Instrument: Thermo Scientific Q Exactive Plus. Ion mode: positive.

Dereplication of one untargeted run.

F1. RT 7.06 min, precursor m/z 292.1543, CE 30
292.154:100[C16H22NO4+ precursor] 123.044:94[C7H7O2+] 102.091:54[C5H12NO+] 84.081:32[C5H10N+] 191.071:17[C11H11O3+] 274.143:9[C16H20NO3+] 74.006:5 101.059:5[C5H9O2+] 149.060:5[C9H9O2+] 86.097:4[C5H12N+] 128.107:3 117.070:3 163.076:3 62.955:3 59.078:3 274.073:3 65.078:3 246.113:3 173.102:2
Composition C16H22NO4+; not identified further. Confidence 0.99.

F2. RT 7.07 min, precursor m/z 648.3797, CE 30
89.060:100[C4H9O2+] 631.353:73[C28H55O15+] 133.086:53[C6H13O3+] 87.044:40[C4H7O2+] 648.381:33[C28H58NO15+ precursor] 99.044:31[C5H7O2+] 69.034:18[C4H5O+] 155.070:16[C8H11O3+] 111.044:16[C6H7O2+] 177.112:13[C8H17O4+] 632.357:11 83.049:10[C5H7O+] 125.060:10[C7H9O2+] 73.029:8[C3H5O2+] 131.070:6[C6H11O3+] 305.159:4[C14H25O7+] 129.055:4[C6H9O3+] 81.034:4[C5H5O+] 107.070:4[C4H11O3+] 113.060:4 95.049:4 261.133:3 137.060:3 173.081:3 349.186:3 73.065:3 239.150:3 195.122:3
Likely formula C28H54O15 ([M+NH4]+, ion C28H58NO15+). Confidence 0.91.
Chance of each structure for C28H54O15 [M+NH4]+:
- OCCOCCOCCOCCOCCOCCOC1COC2C(OCCOCCOCCOCCOCCO)COC12 (in silico) 8%
- O=C(O)CCCCC(=O)OCCOCCOCCOCCOCCOCCOCCOCCOCCOCCOCCO 5%
- other 87%

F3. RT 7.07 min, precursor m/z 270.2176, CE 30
148.112:100[C10H14N+] 207.149:31[C12H19N2O+] 84.081:8[C5H10N+] 228.998:6 70.066:5[C4H8N+] 261.863:5 119.861:4 107.086:4[C8H11+] 149.115:4 183.080:4
Composition C14H28N3O2+; not identified further. This ion alone may not settle the call. Confidence 0.97.
